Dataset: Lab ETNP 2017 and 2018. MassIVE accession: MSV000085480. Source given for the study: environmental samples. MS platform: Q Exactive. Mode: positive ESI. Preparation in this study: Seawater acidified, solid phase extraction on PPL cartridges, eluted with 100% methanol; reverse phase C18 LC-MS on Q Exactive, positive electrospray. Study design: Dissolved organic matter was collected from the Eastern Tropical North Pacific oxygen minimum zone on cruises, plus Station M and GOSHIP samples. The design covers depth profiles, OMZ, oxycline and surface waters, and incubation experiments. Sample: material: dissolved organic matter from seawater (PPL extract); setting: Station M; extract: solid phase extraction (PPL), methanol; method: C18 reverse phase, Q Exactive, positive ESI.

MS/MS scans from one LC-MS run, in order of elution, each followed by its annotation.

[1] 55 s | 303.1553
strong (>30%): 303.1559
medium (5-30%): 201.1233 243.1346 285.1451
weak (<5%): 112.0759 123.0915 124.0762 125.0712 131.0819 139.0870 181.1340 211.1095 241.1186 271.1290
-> Likely formula C13H22N2O6 ([M+H]+, ion C13H23N2O6+).
Peak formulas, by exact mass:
303.1559 = C13H23N2O6+ (precursor)
285.1451 = C13H21N2O5+ loss of H2O
271.1290 = C12H19N2O5+ loss of CH4O
243.1346 = C11H19N2O4+ loss of C2H4O2
241.1186 = C11H17N2O4+ loss of C2H6O2
201.1233 = C9H17N2O3+
181.1340 = C10H17N2O+
139.0870 = C7H11N2O+
131.0819 = C5H11N2O2+
125.0712 = C6H9N2O+
124.0762 = C7H10NO+
123.0915 = C7H11N2+
112.0759 = C6H10NO+

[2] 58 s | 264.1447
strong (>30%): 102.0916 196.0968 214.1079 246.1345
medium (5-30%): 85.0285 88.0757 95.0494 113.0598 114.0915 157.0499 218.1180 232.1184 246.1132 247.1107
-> Best ion formula, uncertain: C11H22NO6+.
Possible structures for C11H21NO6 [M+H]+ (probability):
N-[6-(hydroxymethyl)-2,4,5-trimethoxyoxan-3-yl]acetamide, COC1OC(CO)C(OC)C(OC)C1NC(C)=O, p=0.10
something else, p=0.90
Peak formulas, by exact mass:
246.1345 = C11H20NO5+ loss of H2O
232.1184 = C10H18NO5+ loss of CH4O
214.1079 = C10H16NO4+ loss of CH6O2
196.0968 = C10H14NO3+ loss of CH8O3
114.0915 = C6H12NO+
113.0598 = C6H9O2+
102.0916 = C5H12NO+
95.0494 = C6H7O+
88.0757 = C4H10NO+
85.0285 = C4H5O2+

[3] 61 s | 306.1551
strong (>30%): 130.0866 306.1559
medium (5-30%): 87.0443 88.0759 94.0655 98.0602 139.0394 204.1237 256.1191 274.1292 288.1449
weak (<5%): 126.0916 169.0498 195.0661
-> Ion formula C13H24NO7+; adduct and structure open.
Peak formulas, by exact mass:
306.1559 = C13H24NO7+ (precursor)
288.1449 = C13H22NO6+ loss of H2O
274.1292 = C12H20NO6+ loss of CH4O
256.1191 = C12H18NO5+ loss of CH6O2
204.1237 = C9H18NO4+
195.0661 = C10H11O4+
139.0394 = C7H7O3+
130.0866 = C6H12NO2+
126.0916 = C7H12NO+
98.0602 = C5H8NO+
94.0655 = C6H8N+
88.0759 = C4H10NO+
87.0443 = C4H7O2+

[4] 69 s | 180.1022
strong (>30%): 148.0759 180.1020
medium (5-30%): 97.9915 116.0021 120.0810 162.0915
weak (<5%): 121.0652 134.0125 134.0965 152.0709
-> Likely formula C10H13NO2 ([M+H]+, ion C10H14NO2+).
Peak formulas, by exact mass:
180.1020 = C10H14NO2+ (precursor)
162.0915 = C10H12NO+ loss of H2O
148.0759 = C9H10NO+ loss of CH4O
120.0810 = C8H10N+ loss of C2H4O2

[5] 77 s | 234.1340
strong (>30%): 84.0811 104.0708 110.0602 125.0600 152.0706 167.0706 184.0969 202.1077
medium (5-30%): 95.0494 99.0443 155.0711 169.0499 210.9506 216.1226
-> Ion formula C10H20NO5+; adduct and structure open.
Peak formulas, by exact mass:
216.1226 = C10H18NO4+ loss of H2O
202.1077 = C9H16NO4+ loss of CH4O
184.0969 = C9H14NO3+ loss of CH6O2
167.0706 = C9H11O3+ loss of CH9NO2
155.0711 = C8H11O3+ loss of C2H9NO2
152.0706 = C8H10NO2+ loss of C2H10O3
125.0600 = C7H9O2+
110.0602 = C6H8NO+
104.0708 = C4H10NO2+
99.0443 = C5H7O2+
95.0494 = C6H7O+
84.0811 = C5H10N+

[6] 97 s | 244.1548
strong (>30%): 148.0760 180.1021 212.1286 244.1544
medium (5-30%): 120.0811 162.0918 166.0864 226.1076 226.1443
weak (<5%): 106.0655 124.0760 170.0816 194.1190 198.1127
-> Ion formula C12H22NO4+; adduct and structure open.
Peak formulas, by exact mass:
244.1544 = C12H22NO4+ (precursor)
226.1443 = C12H20NO3+ loss of H2O
212.1286 = C11H18NO3+ loss of CH4O
180.1021 = C10H14NO2+ loss of C2H8O2
166.0864 = C9H12NO2+ loss of C3H10O2
162.0918 = C10H12NO+ loss of C2H10O3
148.0760 = C9H10NO+ loss of C3H12O3
120.0811 = C8H10N+
106.0655 = C7H8N+

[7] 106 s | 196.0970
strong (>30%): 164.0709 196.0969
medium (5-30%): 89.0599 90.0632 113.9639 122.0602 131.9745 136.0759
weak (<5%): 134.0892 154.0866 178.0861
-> Ion formula C10H14NO3+; adduct and structure open.
Peak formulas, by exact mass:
196.0969 = C10H14NO3+ (precursor)
164.0709 = C9H10NO2+ loss of CH4O
136.0759 = C8H10NO+ loss of C2H4O2
122.0602 = C7H8NO+ loss of C3H6O2
89.0599 = C4H9O2+

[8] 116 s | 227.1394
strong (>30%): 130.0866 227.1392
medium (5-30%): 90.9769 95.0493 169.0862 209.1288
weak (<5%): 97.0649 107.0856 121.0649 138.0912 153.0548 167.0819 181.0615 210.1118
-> Likely formula C11H18N2O3 ([M+H]+, ion C11H19N2O3+).
Peak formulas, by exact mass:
227.1392 = C11H19N2O3+ (precursor)
209.1288 = C11H17N2O2+ loss of H2O
169.0862 = C9H13O3+ loss of C2H6N2
130.0866 = C6H12NO2+ loss of C5H7NO
95.0493 = C6H7O+

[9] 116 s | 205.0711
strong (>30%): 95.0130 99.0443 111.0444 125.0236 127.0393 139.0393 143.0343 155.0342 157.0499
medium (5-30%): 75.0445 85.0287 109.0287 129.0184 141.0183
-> Ion formula C8H13O6+; adduct and structure open.
Peak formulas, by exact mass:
157.0499 = C7H9O4+ loss of CH4O2
155.0342 = C7H7O4+ loss of CH6O2
143.0343 = C6H7O4+ loss of C2H6O2
141.0183 = C6H5O4+ loss of C2H8O2
139.0393 = C7H7O3+ loss of CH6O3
129.0184 = C5H5O4+ loss of C3H8O2
127.0393 = C6H7O3+ loss of C2H6O3
125.0236 = C6H5O3+ loss of C2H8O3
111.0444 = C6H7O2+ loss of C2H6O4
109.0287 = C6H5O2+ loss of C2H8O4
99.0443 = C5H7O2+
95.0130 = C5H3O2+
85.0287 = C4H5O2+
75.0445 = C3H7O2+

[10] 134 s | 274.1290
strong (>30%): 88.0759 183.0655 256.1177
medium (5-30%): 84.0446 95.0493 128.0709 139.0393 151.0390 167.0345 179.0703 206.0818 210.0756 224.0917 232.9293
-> Ion formula C12H20NO6+; adduct and structure open.
Peak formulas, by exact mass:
256.1177 = C12H18NO5+ loss of H2O
224.0917 = C11H14NO4+ loss of CH6O2
210.0756 = C10H12NO4+ loss of C2H8O2
206.0818 = C11H12NO3+ loss of CH8O3
183.0655 = C9H11O4+ loss of C3H9NO2
179.0703 = C10H11O3+ loss of C2H9NO3
139.0393 = C7H7O3+
128.0709 = C6H10NO2+
95.0493 = C6H7O+
88.0759 = C4H10NO+
84.0446 = C4H6NO+

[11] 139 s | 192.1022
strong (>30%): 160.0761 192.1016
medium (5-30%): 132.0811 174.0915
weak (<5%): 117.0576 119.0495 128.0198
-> Ion formula C11H14NO2+; adduct and structure open.
Peak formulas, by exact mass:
192.1016 = C11H14NO2+ (precursor)
174.0915 = C11H12NO+ loss of H2O
160.0761 = C10H10NO+ loss of CH4O
132.0811 = C9H10N+ loss of C2H4O2

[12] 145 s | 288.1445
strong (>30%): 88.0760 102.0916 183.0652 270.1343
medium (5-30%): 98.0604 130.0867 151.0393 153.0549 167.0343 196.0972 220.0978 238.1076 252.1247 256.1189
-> Ion formula C13H22NO6+; adduct and structure open.
Peak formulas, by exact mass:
270.1343 = C13H20NO5+ loss of H2O
256.1189 = C12H18NO5+ loss of CH4O
238.1076 = C12H16NO4+ loss of CH6O2
220.0978 = C12H14NO3+ loss of CH8O3
196.0972 = C10H14NO3+ loss of C3H8O3
183.0652 = C9H11O4+
153.0549 = C8H9O3+
151.0393 = C8H7O3+
130.0867 = C6H12NO2+
102.0916 = C5H12NO+
98.0604 = C5H8NO+
88.0760 = C4H10NO+

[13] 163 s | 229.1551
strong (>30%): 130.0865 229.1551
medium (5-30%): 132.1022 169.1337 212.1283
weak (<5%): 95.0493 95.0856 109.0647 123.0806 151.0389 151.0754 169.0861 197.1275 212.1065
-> Likely formula C11H20N2O3 ([M+H]+, ion C11H21N2O3+).
Peak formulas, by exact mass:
229.1551 = C11H21N2O3+ (precursor)
212.1283 = C11H18NO3+ loss of NH3
169.1337 = C9H17N2O+ loss of C2H4O2
169.0861 = C9H13O3+ loss of C2H8N2
151.0754 = C9H11O2+ loss of C2H10N2O
132.1022 = C6H14NO2+ loss of C5H7NO
130.0865 = C6H12NO2+ loss of C5H9NO
123.0806 = C8H11O+
109.0647 = C7H9O+
95.0493 = C6H7O+

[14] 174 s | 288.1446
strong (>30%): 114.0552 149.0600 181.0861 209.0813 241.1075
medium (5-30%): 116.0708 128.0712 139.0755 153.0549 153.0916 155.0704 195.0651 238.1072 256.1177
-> Ion formula C13H22NO6+; adduct and structure open.
Peak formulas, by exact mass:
256.1177 = C12H18NO5+ loss of CH4O
241.1075 = C12H17O5+ loss of CH5NO
238.1072 = C12H16NO4+ loss of CH6O2
209.0813 = C11H13O4+ loss of C2H9NO2
195.0651 = C10H11O4+ loss of C3H11NO2
181.0861 = C10H13O3+
155.0704 = C8H11O3+
153.0916 = C9H13O2+
153.0549 = C8H9O3+
149.0600 = C9H9O2+
139.0755 = C8H11O2+
128.0712 = C6H10NO2+
116.0708 = C5H10NO2+
114.0552 = C5H8NO2+

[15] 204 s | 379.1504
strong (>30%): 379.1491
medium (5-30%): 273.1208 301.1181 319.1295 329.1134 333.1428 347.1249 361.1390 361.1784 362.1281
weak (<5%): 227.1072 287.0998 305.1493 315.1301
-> Best ion formula, uncertain: C18H23N2O7+.
Peak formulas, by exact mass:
379.1491 = C18H23N2O7+ (precursor)
361.1390 = C18H21N2O6+ loss of H2O
347.1249 = C17H19N2O6+ loss of CH4O
329.1134 = C17H17N2O5+ loss of CH6O2
319.1295 = C16H19N2O5+ loss of C2H4O2
305.1493 = C16H21N2O4+ loss of C2H2O3
301.1181 = C16H17N2O4+ loss of C2H6O3
287.0998 = C12H17NO7+•
273.1208 = C12H19NO6+•
227.1072 = C15H15O2+

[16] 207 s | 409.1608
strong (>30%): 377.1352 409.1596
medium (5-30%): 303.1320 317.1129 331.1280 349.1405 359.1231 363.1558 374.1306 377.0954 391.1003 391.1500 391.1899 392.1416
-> Best ion formula, uncertain: C19H25N2O8+. This ion alone may not settle the call.
Peak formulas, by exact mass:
409.1596 = C19H25N2O8+ (precursor)
391.1500 = C19H23N2O7+ loss of H2O
377.1352 = C18H21N2O7+ loss of CH4O
363.1558 = C18H23N2O6+ loss of CH2O2
359.1231 = C18H19N2O6+ loss of CH6O2
349.1405 = C17H21N2O6+ loss of C2H4O2
331.1280 = C14H21NO8+•
317.1129 = C16H17N2O5+ loss of C3H8O3
303.1320 = C13H21NO7+•

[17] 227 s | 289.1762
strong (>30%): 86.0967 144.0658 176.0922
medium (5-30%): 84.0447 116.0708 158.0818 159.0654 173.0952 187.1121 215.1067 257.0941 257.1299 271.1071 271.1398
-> Likely formula C13H24N2O5 ([M+H]+, ion C13H25N2O5+).
Peak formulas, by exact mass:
176.0922 = C7H14NO4+
159.0654 = C7H11O4+
158.0818 = C7H12NO3+
144.0658 = C6H10NO3+
116.0708 = C5H10NO2+
86.0967 = C5H12N+
84.0447 = C4H6NO+

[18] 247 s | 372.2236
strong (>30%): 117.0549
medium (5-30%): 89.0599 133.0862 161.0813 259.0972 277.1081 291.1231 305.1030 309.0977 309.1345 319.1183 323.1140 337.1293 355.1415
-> Likely formula C15H30O9 ([M+NH4]+, ion C15H34NO9+).
Possible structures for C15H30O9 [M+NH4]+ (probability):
COC(=O)COCCOCCOCCOCCOCCOCCO, p=0.10
O=C(O)CCOCCOCCOCCOCCOCCOCCO, p=0.06
something else, p=0.84
Peak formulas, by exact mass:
161.0813 = C7H13O4+
133.0862 = C6H13O3+
117.0549 = C5H9O3+
89.0599 = C4H9O2+

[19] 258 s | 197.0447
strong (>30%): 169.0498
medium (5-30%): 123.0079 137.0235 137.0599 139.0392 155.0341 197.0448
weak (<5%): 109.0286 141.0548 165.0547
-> Ion formula C9H9O5+; adduct and structure open.
Peak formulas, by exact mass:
197.0448 = C9H9O5+ (precursor)
169.0498 = C8H9O4+ loss of CO
155.0341 = C7H7O4+ loss of C2H2O
141.0548 = C7H9O3+ loss of C2O2
139.0392 = C7H7O3+ loss of C2H2O2
137.0235 = C7H5O3+ loss of C2H4O2

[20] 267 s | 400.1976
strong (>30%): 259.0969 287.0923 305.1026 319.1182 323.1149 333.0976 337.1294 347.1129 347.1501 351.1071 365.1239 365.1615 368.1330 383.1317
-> No annotation.

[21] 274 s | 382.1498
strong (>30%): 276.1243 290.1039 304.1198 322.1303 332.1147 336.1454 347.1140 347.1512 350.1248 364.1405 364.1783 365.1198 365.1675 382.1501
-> Ion formula C18H24NO8+; adduct and structure open.
Peak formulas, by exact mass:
382.1501 = C18H24NO8+ (precursor)
364.1405 = C18H22NO7+ loss of H2O
350.1248 = C17H20NO7+ loss of CH4O
347.1140 = C18H19O7+ loss of H2O + NH3
336.1454 = C17H22NO6+ loss of CH2O2
332.1147 = C17H18NO6+ loss of CH6O2
322.1303 = C16H20NO6+ loss of C2H4O2
290.1039 = C15H16NO5+ loss of C3H8O3
276.1243 = C15H18NO4+

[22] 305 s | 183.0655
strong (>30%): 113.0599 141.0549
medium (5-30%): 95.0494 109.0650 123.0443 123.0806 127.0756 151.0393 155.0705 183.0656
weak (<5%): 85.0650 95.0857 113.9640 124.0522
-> Ion formula C9H11O4+; adduct and structure open.
Peak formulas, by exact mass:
183.0656 = C9H11O4+ (precursor)
155.0705 = C8H11O3+ loss of CO
151.0393 = C8H7O3+ loss of CH4O
141.0549 = C7H9O3+ loss of C2H2O
127.0756 = C7H11O2+ loss of C2O2
123.0443 = C7H7O2+ loss of C2H4O2
113.0599 = C6H9O2+ loss of C3H2O2
109.0650 = C7H9O+ loss of C2H2O3
95.0494 = C6H7O+ loss of C3H4O3
85.0650 = C5H9O+ loss of C4H2O3

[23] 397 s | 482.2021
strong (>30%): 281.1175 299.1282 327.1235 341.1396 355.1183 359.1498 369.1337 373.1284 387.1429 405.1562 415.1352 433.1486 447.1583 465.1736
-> Likely formula C23H28O10 ([M+NH4]+, ion C23H32NO10+).
Peak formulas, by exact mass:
433.1486 = C22H25O9+ loss of CH7NO
405.1562 = C21H25O8+ loss of C2H7NO2
373.1284 = C20H21O7+
369.1337 = C21H21O6+
359.1498 = C20H23O6+
355.1183 = C20H19O6+
341.1396 = C20H21O5+
299.1282 = C18H19O4+

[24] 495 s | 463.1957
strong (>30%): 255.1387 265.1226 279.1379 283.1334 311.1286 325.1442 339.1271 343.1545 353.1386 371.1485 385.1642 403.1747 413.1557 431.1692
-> Ion formula C24H31O9+; adduct and structure open.
Peak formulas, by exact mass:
431.1692 = C23H27O8+ loss of CH4O
403.1747 = C22H27O7+ loss of C2H4O2
385.1642 = C22H25O6+ loss of C2H6O3
371.1485 = C21H23O6+ loss of C3H8O3
353.1386 = C21H21O5+
343.1545 = C20H23O5+
325.1442 = C20H21O4+
311.1286 = C19H19O4+
283.1334 = C18H19O3+
279.1379 = C19H19O2+
265.1226 = C18H17O2+
255.1387 = C17H19O2+

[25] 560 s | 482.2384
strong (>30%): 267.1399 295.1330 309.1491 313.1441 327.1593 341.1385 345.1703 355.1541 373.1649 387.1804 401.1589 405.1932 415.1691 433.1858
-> Likely formula C24H32O9 ([M+NH4]+, ion C24H36NO9+).
Peak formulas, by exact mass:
433.1858 = C23H29O8+ loss of CH7NO
401.1589 = C22H25O7+ loss of C2H11NO2
387.1804 = C22H27O6+ loss of C2H9NO3
373.1649 = C21H25O6+
355.1541 = C21H23O5+
345.1703 = C20H25O5+

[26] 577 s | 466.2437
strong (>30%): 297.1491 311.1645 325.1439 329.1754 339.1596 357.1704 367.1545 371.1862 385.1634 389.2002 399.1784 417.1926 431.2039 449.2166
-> Likely formula C24H32O8 ([M+NH4]+, ion C24H36NO8+).
Peak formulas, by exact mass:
449.2166 = C24H33O8+ loss of NH3
417.1926 = C23H29O7+ loss of CH7NO
371.1862 = C22H27O5+ loss of C2H9NO3
367.1545 = C22H23O5+ loss of C2H13NO3
357.1704 = C21H25O5+
339.1596 = C21H23O4+
329.1754 = C20H25O4+

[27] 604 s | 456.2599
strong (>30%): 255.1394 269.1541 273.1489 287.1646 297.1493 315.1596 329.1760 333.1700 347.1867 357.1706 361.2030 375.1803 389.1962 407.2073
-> Likely formula C23H34O8 ([M+NH4]+, ion C23H38NO8+).
Peak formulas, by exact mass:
407.2073 = C22H31O7+ loss of CH7NO
389.1962 = C22H29O6+ loss of CH9NO2
375.1803 = C21H27O6+ loss of C2H11NO2
361.2030 = C21H29O5+ loss of C2H9NO3
357.1706 = C21H25O5+ loss of C2H13NO3
347.1867 = C20H27O5+
329.1760 = C20H25O4+

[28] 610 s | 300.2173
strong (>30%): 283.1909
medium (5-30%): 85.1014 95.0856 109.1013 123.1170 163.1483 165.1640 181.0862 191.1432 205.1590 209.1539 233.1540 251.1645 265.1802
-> Ion formula C16H30NO4+; adduct and structure open.
Peak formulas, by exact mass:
283.1909 = C16H27O4+ loss of NH3
265.1802 = C16H25O3+ loss of H2O + NH3
251.1645 = C15H23O3+ loss of CH7NO
233.1540 = C15H21O2+ loss of CH9NO2
209.1539 = C13H21O2+ loss of C3H9NO2
205.1590 = C14H21O+ loss of C2H9NO3
191.1432 = C13H19O+
165.1640 = C12H21+
163.1483 = C12H19+
123.1170 = C9H15+
109.1013 = C8H13+
95.0856 = C7H11+
85.1014 = C6H13+

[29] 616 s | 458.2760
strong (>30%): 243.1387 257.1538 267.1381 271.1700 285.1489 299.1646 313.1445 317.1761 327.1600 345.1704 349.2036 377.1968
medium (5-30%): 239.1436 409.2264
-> Likely formula C23H36O8 ([M+NH4]+, ion C23H40NO8+).
Peak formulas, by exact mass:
377.1968 = C21H29O6+ loss of C2H11NO2
345.1704 = C20H25O5+
327.1600 = C20H23O4+
243.1387 = C16H19O2+
239.1436 = C17H19O+

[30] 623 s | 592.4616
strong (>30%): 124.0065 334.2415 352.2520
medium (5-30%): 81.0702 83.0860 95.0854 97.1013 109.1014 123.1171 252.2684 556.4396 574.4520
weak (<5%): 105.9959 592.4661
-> Likely formula C32H65NO6S ([M+H]+, ion C32H66NO6S+). Class: Fatty Acyls.
Possible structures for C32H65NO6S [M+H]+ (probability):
CC(C)CCCCCCCCCCCC(O)C(CS(=O)(=O)O)NC(=O)C(O)CCCCCCCCCCC(C)C, p=0.23
CCCCCCCCCCCCCCC(O)C(CS(=O)(=O)O)NC(=O)C(O)CCCCCCCCCCCCC, p=0.03
something else, p=0.74
Peak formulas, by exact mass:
592.4661 = C32H66NO6S+ (precursor)
574.4520 = C32H64NO5S+ loss of H2O
556.4396 = C32H62NO4S+ loss of 2 H2O
352.2520 = C17H38NO4S+
334.2415 = C17H36NO3S+
252.2684 = C17H34N+
124.0065 = C2H6NO3S+
123.1171 = C9H15+
109.1014 = C8H13+
105.9959 = C2H4NO2S+
97.1013 = C7H13+
95.0854 = C7H11+
83.0860 = C6H11+
81.0702 = C6H9+

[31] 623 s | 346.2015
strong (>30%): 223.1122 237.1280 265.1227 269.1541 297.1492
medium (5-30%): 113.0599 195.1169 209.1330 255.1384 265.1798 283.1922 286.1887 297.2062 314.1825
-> Likely formula C20H24O4 ([M+NH4]+, ion C20H28NO4+).
Peak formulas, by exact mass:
297.1492 = C19H21O3+ loss of CH7NO
269.1541 = C18H21O2+ loss of C2H7NO2
265.1798 = C16H25O3+ loss of C4H3NO
265.1227 = C18H17O2+ loss of C2H11NO2
255.1384 = C17H19O2+ loss of C3H9NO2
237.1280 = C17H17O+
209.1330 = C16H17+
195.1169 = C15H15+
113.0599 = C6H9O2+

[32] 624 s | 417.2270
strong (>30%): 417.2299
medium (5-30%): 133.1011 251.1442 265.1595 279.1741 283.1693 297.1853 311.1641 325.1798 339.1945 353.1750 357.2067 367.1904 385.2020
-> Ion formula C24H33O6+; adduct and structure open.
Peak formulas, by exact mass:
417.2299 = C24H33O6+ (precursor)
385.2020 = C23H29O5+ loss of CH4O
367.1904 = C23H27O4+ loss of CH6O2
357.2067 = C22H29O4+ loss of C2H4O2
353.1750 = C22H25O4+ loss of C2H8O2
325.1798 = C21H25O3+ loss of C3H8O3
311.1641 = C20H23O3+
297.1853 = C20H25O2+
283.1693 = C19H23O2+
279.1741 = C20H23O+
265.1595 = C19H21O+
251.1442 = C18H19O+
133.1011 = C10H13+

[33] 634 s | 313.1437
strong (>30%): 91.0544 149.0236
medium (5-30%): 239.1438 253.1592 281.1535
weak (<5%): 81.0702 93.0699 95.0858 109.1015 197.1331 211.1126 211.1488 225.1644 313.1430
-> Ion formula C19H21O4+; adduct and structure open. Class: Benzene and substituted derivatives.
Peak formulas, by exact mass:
313.1430 = C19H21O4+ (precursor)
239.1438 = C17H19O+ loss of C2H2O3
225.1644 = C17H21+ loss of C2O4
149.0236 = C8H5O3+
91.0544 = C7H7+
